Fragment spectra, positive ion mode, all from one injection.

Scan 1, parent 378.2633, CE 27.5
tall [20-100%]: 93.0703 [C7H9+],105.0700 [C8H9+],109.1012 [C8H13+],119.0854 [C9H11+],121.1015 [C9H13+],137.0956 [C9H13O+],149.0961 [C10H13O+],287.1991,315.1951 [C20H27O3+ (loss of C2H9NO)],333.2040
medium [5-20%]: 55.0548 [C4H7+],57.0341 [C3H5O+],62.9034,67.0549 [C5H7+],74.9715,79.0548 [C6H7+],81.0705 [C6H9+],84.0813,91.0545 [C7H7+],107.0855 [C8H11+],112.1123,129.1388,133.1010 [C10H13+],145.0275 [C9H5O2+],145.1036,177.0541 [C10H9O3+],210.9114,353.3152
Interpretation: The ion is C22H36NO4+. (p = 0.95).

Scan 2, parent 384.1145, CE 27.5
tall [20-100%]: 162.0773 [C7H8N5+],252.0725 [C9H10N5O4+ (piece *n1cnc2c(NC(CC(=O)O)C(=O)O)ncnc21)],384.1145 [C14H18N5O8+ (precursor)]
medium [5-20%]: 136.0617 [C5H6N5+ protonated adenine],148.0616 [C6H6N5+],188.0565 [C8H6N5O+ (loss of C6H12O7)],192.0514 [C7H6N5O2+ (loss of C7H12O6)],206.0671 [C8H8N5O2+ (loss of C6H10O6)],234.0620 [C9H8N5O3+ (loss of C5H10O5)]
Interpretation: Neutral formula C14H17N5O8 ([M+H]+); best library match S-N6-succinyladenosine, SMILES O=C(O)CC(Nc1ncnc2c1ncn2C1OC(CO)C(O)C1O)C(=O)O. Class: Purine nucleosides.

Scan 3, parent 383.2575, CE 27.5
tall [20-100%]: 67.0550 [C5H7+],79.0549 [C6H7+],81.0705 [C6H9+],91.0547 [C7H7+],93.0703 [C7H9+],95.0497 [C6H7O+],95.0860 [C7H11+],105.0702 [C8H9+],107.0859 [C8H11+],109.0651 [C7H9O+],109.1014 [C8H13+],119.0857 [C9H11+],121.1013 [C9H13+],123.0807 [C8H11O+],133.1013 [C10H13+],143.0852 [C11H11+],145.1010 [C11H13+],147.0805 [C10H11O+],149.0961 [C10H13O+],151.0753 [C9H11O2+],157.1012 [C12H13+],165.0907 [C10H13O2+],203.1429 [C14H19O+ (loss of C11H16O2)],221.1534 [C14H21O2+ (loss of C11H14O)],383.2577 [C25H35O3+ (precursor)]
medium [5-20%]: 55.0550 [C4H7+],69.0342 [C4H5O+],121.0649 [C8H9O+],131.0858 [C10H11+],135.0802 [C9H11O+],142.0777 [C11H10+•],147.1168 [C11H15+],159.1170 [C12H15+],161.0964 [C11H13O+],175.1117 [C12H15O+],185.1328 [C14H17+ (loss of C11H18O3)]
Interpretation: Likely formula C25H34O3 ([M+H]+, ion C25H35O3+). Likely class: Prenol lipids. (p = 0.74).
Possible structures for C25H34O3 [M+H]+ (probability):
  5,6-epoxy-3-hydroxy-5,6-dihydro-12'-apo-beta-caroten-12'-al, CC(C=O)=CC=CC=C(C)C=CC=C(C)C=CC12OC1(C)CC(O)CC2(C)C, p=0.25
  CC(C=O)=CC=CC=C(C)C=CC=C(C)C=C=C1C(C)(C)CC(O)CC1(C)O, p=0.04
  CC(C=CC=C(C)C=CC1=C(C)C(=O)C(O)CC1(C)C)=CC=CC=C(C)CO (in silico), p=0.03
  something else, p=0.68

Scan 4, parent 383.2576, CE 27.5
tall [20-100%]: 67.0550 [C5H7+],79.0548 [C6H7+],81.0705 [C6H9+],91.0547 [C7H7+],93.0703 [C7H9+],95.0496 [C6H7O+],95.0860 [C7H11+],105.0702 [C8H9+],107.0859 [C8H11+],109.0650 [C7H9O+],109.1014 [C8H13+],119.0857 [C9H11+],121.1013 [C9H13+],123.0805 [C8H11O+],131.0857 [C10H11+],133.1011 [C10H13+],135.0804 [C9H11O+],142.0778 [C11H10+•],143.0855 [C11H11+],145.1011 [C11H13+],147.0803 [C10H11O+],149.0959 [C10H13O+],151.0753 [C9H11O2+],157.1010 [C12H13+],165.0910 [C10H13O2+],203.1430 [C14H19O+ (loss of C11H16O2)],221.1534 [C14H21O2+ (loss of C11H14O)],383.2572 [C25H35O3+ (precursor)]
medium [5-20%]: 55.0551 [C4H7+],69.0342 [C4H5O+],121.0649 [C8H9O+],159.1167 [C12H15+],161.0962 [C11H13O+],175.1115 [C12H15O+],185.1327 [C14H17+ (loss of C11H18O3)],234.1615 [C15H22O2+•]
Interpretation: Likely formula C25H34O3 ([M+H]+, ion C25H35O3+). Likely class: Prenol lipids. (p = 0.74).
Possible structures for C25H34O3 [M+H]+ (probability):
  5,6-epoxy-3-hydroxy-5,6-dihydro-12'-apo-beta-caroten-12'-al, CC(C=O)=CC=CC=C(C)C=CC=C(C)C=CC12OC1(C)CC(O)CC2(C)C, p=0.25
  CC(C=O)=CC=CC=C(C)C=CC=C(C)C=C=C1C(C)(C)CC(O)CC1(C)O, p=0.04
  CC(C=CC=C(C)C=CC1=C(C)C(=O)C(O)CC1(C)C)=CC=CC=C(C)CO (in silico), p=0.03
  something else, p=0.68

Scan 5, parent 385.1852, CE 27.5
tall [20-100%]: 69.0342 [C4H5O+],85.0289 [C4H5O2+],97.0287 [C5H5O2+],121.0649 [C8H9O+],123.0805 [C8H11O+],139.0752 [C8H11O2+],149.0959 [C10H13O+],177.1270 [C12H17O+],179.1064 [C11H15O2+],205.1221 [C13H17O2+ (loss of C6H12O6)],223.1323 [C13H19O3+ (loss of C6H10O5)],385.1877 [C19H29O8+ (precursor)]
medium [5-20%]: 53.0394 [C4H5+],55.0186 [C3H3O+],55.0550 [C4H7+],61.0291 [C2H5O2+],79.0548 [C6H7+],81.0341 [C5H5O+],83.0499 [C5H7O+],87.0446 [C4H7O2+],91.0547 [C7H7+],93.0703 [C7H9+],95.0495 [C6H7O+],99.0445 [C5H7O2+],109.0286 [C6H5O2+],109.0649 [C7H9O+],121.1017 [C9H13+],127.0387 [C6H7O3+],135.0804 [C9H11O+],137.0596 [C8H9O2+],145.0494 [C6H9O4+],161.0960 [C11H13O+],163.1115 [C11H15O+],165.0908 [C10H13O2+],167.0699 [C9H11O3+],207.1378 [C13H19O2+ (loss of C6H10O6)]
Interpretation: The ion is C19H29O8+. (p = 1.00).

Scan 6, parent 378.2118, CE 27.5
tall [20-100%]: 111.0443 [C6H7O2+],181.1221 [C11H17O2+ (loss of C6H15NO6)],199.1327 [C11H19O3+ (loss of C6H13NO5)]
medium [5-20%]: 55.0550 [C4H7+],93.0705 [C7H9+],95.0860 [C7H11+],107.0860 [C8H11+],125.0597 [C7H9O2+],135.0803 [C9H11O+],135.1167 [C10H15+],145.1010 [C11H13+],163.1118 [C11H15O+]
short [0-5%]: 81.0705 [C6H9+],83.0497 [C5H7O+],177.0544 [C10H9O3+]
Interpretation: Likely formula C17H28O8 ([M+NH4]+, ion C17H32NO8+). (p = 0.98).

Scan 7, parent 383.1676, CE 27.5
tall [20-100%]: 221.1147 [C11H18NaO3+ (loss of C6H10O5)],383.1669 [C17H28NaO8+ (precursor)]
medium [5-20%]: 67.0549 [C5H7+],79.0549 [C6H7+],81.0705 [C6H9+],85.0290 [C4H5O2+],91.0547 [C7H7+],93.0706 [C7H9+],105.0703 [C8H9+],107.0855 [C8H11+],119.0858 [C9H11+],133.1012 [C10H13+]
short [0-5%]: 55.0549 [C4H7+],56.9656,69.0343 [C4H5O+],69.0707 [C5H9+],71.0502,81.0341 [C5H5O+],95.0497 [C6H7O+],95.0858 [C7H11+],97.0289 [C5H5O2+],107.0498 [C7H7O+],109.1013 [C8H13+],121.1016 [C9H13+],145.0289 [C9H5O2+],145.1017 [C11H13+],146.0600,153.0180 [C7H5O4+],161.0968 [C11H13O+],163.0392 [C9H7O3+],177.0547 [C10H9O3+],185.0423 [C6H10NaO5+ (loss of C11H18O3)],259.0863,272.7515,285.1007,365.1407
Interpretation: Likely formula C17H28O8 ([M+Na]+, ion C17H28NaO8+). (p = 0.94).

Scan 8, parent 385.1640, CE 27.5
tall [20-100%]: 137.0596 [C8H9O2+],151.0753 [C9H11O2+],175.0753 [C11H11O2+]
medium [5-20%]: 122.0363,128.0620,143.0856 [C11H11+],160.0516,171.0803 [C12H11O+],195.1014 [C11H15O3+ (loss of C11H10O3)],203.1062 [C13H15O2+ (loss of C9H10O4)],323.1269 [C20H19O4+ (loss of C2H6O2)],335.1271 [C21H19O4+ (loss of CH6O2)],367.1536 [C22H23O5+ (loss of H2O)],385.1639 [C22H25O6+ (precursor)]
short [0-5%]: 91.0547 [C7H7+],105.0702 [C8H9+],133.0648 [C9H9O+],203.0700 [C12H11O3+ (loss of C10H14O3)]
Interpretation: The ion is C22H25O6+. (p = 1.00).

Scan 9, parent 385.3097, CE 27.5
tall [20-100%]: 57.0343 [C3H5O+],67.0550 [C5H7+],81.0705 [C6H9+],93.0704 [C7H9+],95.0859 [C7H11+],105.0702 [C8H9+],107.0858 [C8H11+],109.1015 [C8H13+],113.0963 [C7H13O+],119.0856 [C9H11+],121.1012 [C9H13+],133.1012 [C10H13+],135.1166 [C10H15+],145.1010 [C11H13+],147.1167 [C11H15+],159.1167 [C12H15+],161.1323 [C12H17+],187.1480 [C14H19+ (loss of C12H22O2)],213.1636 [C16H21+ (loss of C10H20O2)],255.2106 [C19H27+ (loss of C7H14O2)],349.2888 [C26H37+ (loss of 2 H2O)],367.2992 [C26H39O+ (loss of H2O)],385.3095 [C26H41O2+ (precursor)]
medium [5-20%]: 79.0549 [C6H7+],85.0653 [C5H9O+],91.0546 [C7H7+],111.0805 [C7H11O+],131.0855 [C10H11+],151.1118 [C10H15O+],157.1010 [C12H13+],173.1323 [C13H17+],175.1484 [C13H19+],185.1319 [C14H17+],201.1635 [C15H21+ (loss of C11H20O2)],241.1948 [C18H25+ (loss of C8H16O2)],295.2425 [C22H31+ (loss of C4H10O2)]
Interpretation: The ion is C26H41O2+. Likely class: Steroids and steroid derivatives. (p = 0.99).
Possible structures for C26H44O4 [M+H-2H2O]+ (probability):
  CCC(=O)CCC(C)C1CCC2C3C(O)CC4CC(O)CCC4(C)C3CC(O)C12C, p=0.42
  CCC(=O)CCC(C)C1CCC2C3CC(O)C4CC(O)CCC4(C)C3CC(O)C12C, p=0.05
  CC(=O)CCC(C)C1CCC2C3C(O)CC4(C)CC(O)CCC4(C)C3CC(O)C12C, p=0.04
  CCC(=O)CCC(C)C1CCC2C3CC(O)C4(O)CC(O)CCC4(C)C3CCC12C (in silico), p=0.03
  something else, p=0.46

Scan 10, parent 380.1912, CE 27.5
tall [20-100%]: 109.1014 [C8H13+],112.1123,137.0960 [C9H13O+],155.1065 [C9H15O2+],165.0910 [C10H13O2+],183.1013 [C10H15O3+ (loss of C6H15NO6)],201.1120 [C10H17O4+ (loss of C6H13NO5)]
medium [5-20%]: 67.0548 [C5H7+],81.0705 [C6H9+],84.0814,85.0287 [C4H5O2+],95.0860 [C7H11+],113.1157,125.0598 [C7H9O2+],129.1386,130.1421,145.0285 [C9H5O2+],146.0319,177.0542 [C10H9O3+],178.0575,219.1233 [C10H19O5+ (loss of C6H11NO4)],306.1887
short [0-5%]: 117.0336 [C8H5O+],118.0371
Interpretation: The ion is C16H30NO9+. (p = 1.00).

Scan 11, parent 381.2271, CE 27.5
tall [20-100%]: 55.0551 [C4H7+],67.0550 [C5H7+],69.0343 [C4H5O+],71.0499 [C4H7O+],79.0548 [C6H7+],81.0342 [C5H5O+],81.0705 [C6H9+],83.0497 [C5H7O+],85.0290 [C4H5O2+],91.0547 [C7H7+],93.0704 [C7H9+],95.0498 [C6H7O+],95.0860 [C7H11+],97.0289 [C5H5O2+],99.0445 [C5H7O2+],105.0703 [C8H9+],107.0859 [C8H11+],109.1015 [C8H13+],119.0857 [C9H11+],121.1014 [C9H13+],127.0390 [C6H7O3+],131.0856 [C10H11+],133.1012 [C10H13+],145.1012 [C11H13+],147.1168 [C11H15+],149.1326 [C11H17+],159.1168 [C12H15+],161.1326 [C12H17+],201.1637 [C15H21+ (loss of C6H12O6)],203.1799 [C15H23+ (loss of C6H10O6)],219.1742 [C15H23O+ (loss of C6H10O5)]
medium [5-20%]: 69.0707 [C5H9+],117.0701 [C9H9+],143.0857 [C11H11+],157.1010 [C12H13+],173.1327 [C13H17+]
Interpretation: The ion is C21H33O6+. (p = 0.96).

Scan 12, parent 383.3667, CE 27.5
tall [20-100%]: 69.0706 [C5H9+],81.0705 [C6H9+],93.0703 [C7H9+],95.0860 [C7H11+],107.0860 [C8H11+],109.1015 [C8H13+],133.1011 [C10H13+],135.1166 [C10H15+],161.1326 [C12H17+],215.1788 [C16H23+ (loss of C12H24)],383.3672 [C28H47+ (precursor)]
medium [5-20%]: 55.0549 [C4H7+],57.0705 [C4H9+],67.0550 [C5H7+],71.0861 [C5H11+],79.0548 [C6H7+],83.0862 [C6H11+],91.0545 [C7H7+],97.1018 [C7H13+],105.0702 [C8H9+],111.1170 [C8H15+],119.0858 [C9H11+],121.1012 [C9H13+],123.1170 [C9H15+],145.1010 [C11H13+],147.1168 [C11H15+],149.1322 [C11H17+],159.1170 [C12H15+],163.1483 [C12H19+],175.1483 [C13H19+],189.1636 [C14H21+ (loss of C14H26)],203.1796 [C15H23+ (loss of C13H24)],243.2103 [C18H27+ (loss of C10H20)],257.2262 [C19H29+ (loss of C9H18)],273.2578 [C20H33+ (loss of C8H14)],301.2881 [C22H37+ (loss of C6H10)]
Interpretation: The ion is C28H47+. Likely class: Steroids and steroid derivatives. (p = 1.00).
Possible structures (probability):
  Campesterol, CC(C)C(C)CCC(C)C1CCC2C3CC=C4CC(O)CCC4(C)C3CCC12C as [M+H-H2O]+, p=0.26
  6alpha-hydroxycampestanol, CC(C)C(C)CCC(C)C1CCC2C3CC(O)C4CC(O)CCC4(C)C3CCC12C as [M+H-2H2O]+, p=0.04
  something else, p=0.70

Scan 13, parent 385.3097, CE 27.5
tall [20-100%]: 67.0550 [C5H7+],79.0548 [C6H7+],81.0706 [C6H9+],91.0549 [C7H7+],93.0702 [C7H9+],95.0859 [C7H11+],105.0702 [C8H9+],107.0857 [C8H11+],109.1011 [C8H13+],113.0963 [C7H13O+],119.0858 [C9H11+],121.1012 [C9H13+],131.0858 [C10H11+],133.1015 [C10H13+],135.1170 [C10H15+],145.1009 [C11H13+],147.1166 [C11H15+],159.1169 [C12H15+],161.1327 [C12H17+],173.1325 [C13H17+],175.1483 [C13H19+],187.1481 [C14H19+ (loss of C12H22O2)],189.1642 [C14H21+ (loss of C12H20O2)],349.2893 [C26H37+ (loss of 2 H2O)],367.2995 [C26H39O+ (loss of H2O)],385.3098 [C26H41O2+ (precursor)]
medium [5-20%]: 55.0550 [C4H7+],57.0343 [C3H5O+],69.0705 [C5H9+],117.0701 [C9H9+],143.0856 [C11H11+],157.1013 [C12H13+],185.1328 [C14H17+],199.1481 [C15H19+ (loss of C11H22O2)],201.1643 [C15H21+ (loss of C11H20O2)],295.2411 [C22H31+ (loss of C4H10O2)]
Interpretation: The ion is C26H41O2+. Likely class: Steroids and steroid derivatives. (p = 1.00).

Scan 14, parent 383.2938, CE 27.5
tall [20-100%]: 57.0343 [C3H5O+],81.0705 [C6H9+],95.0860 [C7H11+],105.0702 [C8H9+],113.0963 [C7H13O+],159.1168 [C12H15+],211.1479 [C16H19+ (loss of C10H20O2)],347.2728 [C26H35+ (loss of 2 H2O)],365.2834 [C26H37O+ (loss of H2O)],383.2939 [C26H39O2+ (precursor)]
medium [5-20%]: 67.0550 [C5H7+],79.0549 [C6H7+],85.0653 [C5H9O+],91.0547 [C7H7+],93.0703 [C7H9+],107.0858 [C8H11+],109.1014 [C8H13+],119.0856 [C9H11+],121.1012 [C9H13+],131.0856 [C10H11+],133.1011 [C10H13+],135.1167 [C10H15+],143.0853 [C11H11+],145.1011 [C11H13+],147.1166 [C11H15+],155.0853 [C12H11+],157.1010 [C12H13+],169.1013 [C13H13+],175.1118 [C12H15O+],183.1168 [C14H15+],185.1320 [C14H17+ (loss of C12H22O2)],209.1323 [C16H17+ (loss of C10H22O2)],253.1950 [C19H25+ (loss of C7H14O2)],270.1971 [C19H26O+•],271.2051 [C19H27O+ (loss of C7H12O)],293.2261 [C22H29+ (loss of C4H10O2)]
Interpretation: The ion is C26H39O2+. Likely class: Steroids and steroid derivatives. (p = 0.99).

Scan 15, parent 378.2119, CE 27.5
tall [20-100%]: 111.0443 [C6H7O2+],181.1222 [C11H17O2+ (loss of C6H15NO6)],199.1329 [C11H19O3+ (loss of C6H13NO5)]
medium [5-20%]: 55.0550 [C4H7+],93.0705 [C7H9+],95.0859 [C7H11+],107.0859 [C8H11+],125.0599 [C7H9O2+],135.0806 [C9H11O+],135.1170 [C10H15+],145.1012 [C11H13+],163.1116 [C11H15O+]
short [0-5%]: 57.0708 [C4H9+],70.0113
Interpretation: Likely formula C17H28O8 ([M+NH4]+, ion C17H32NO8+). (p = 0.98).

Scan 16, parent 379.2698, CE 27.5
tall [20-100%]: 84.0813 [C5H10N+],112.1123 [C7H14N+],129.1386 [C7H17N2+],145.0282 [C9H5O2+],177.0545 [C10H9O3+],234.1122 [C13H16NO3+ (loss of C7H19N3)],305.1854 [C17H25N2O3+ (loss of C3H10N2)],379.2698 [C20H35N4O3+ (precursor)]
medium [5-20%]: 58.0659 [C3H8N+],72.0814 [C4H10N+],117.0336 [C8H5O+],149.0598 [C9H9O2+],203.2229 [C10H27N4+ (loss of C10H8O3)]
short [0-5%]: 89.0390 [C7H5+]
Interpretation: Likely formula C20H34N4O3 ([M+H]+, ion C20H35N4O3+). (p = 0.99).

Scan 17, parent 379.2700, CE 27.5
tall [20-100%]: 84.0814 [C5H10N+],112.1124 [C7H14N+],129.1387 [C7H17N2+],145.0283 [C9H5O2+],177.0546 [C10H9O3+],234.1123 [C13H16NO3+ (loss of C7H19N3)],305.1857 [C17H25N2O3+ (loss of C3H10N2)],379.2701 [C20H35N4O3+ (precursor)]
medium [5-20%]: 58.0660 [C3H8N+],72.0815 [C4H10N+],117.0337 [C8H5O+],149.0595 [C9H9O2+],203.2230 [C10H27N4+ (loss of C10H8O3)]
short [0-5%]: 89.0390 [C7H5+]
Interpretation: Likely formula C20H34N4O3 ([M+H]+, ion C20H35N4O3+). Likely class: Phenols. (p = 0.99).

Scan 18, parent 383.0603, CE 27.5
tall [20-100%]: 191.0336 [C10H7O4+ (loss of C6H8O7)],217.0129,245.0079,249.0391 [C12H9O6+ (loss of C4H6O5)],273.0029,351.0341 [C15H11O10+ (loss of CH4O)]
medium [5-20%]: 163.0390 [C9H7O3+],189.0180,218.0202,219.0289 [C11H7O5+ (loss of C5H8O6)],221.0441 [C11H9O5+ (loss of C5H6O6)],234.0156,235.0234 [C11H7O6+ (loss of C5H8O5)],247.0242 [C12H7O6+ (loss of C4H8O5)],274.0100,275.0173,277.0342 [C13H9O7+ (loss of C3H6O4)],300.9971,305.0291 [C14H9O8+ (loss of C2H6O3)],333.0248 [C15H9O9+ (loss of CH6O2)]
short [0-5%]: 161.0228 [C9H5O3+],263.0180 [C12H7O7+ (loss of C4H8O4)]
Interpretation: Likely formula C16H14O11 ([M+H]+, ion C16H15O11+). (p = 0.99).
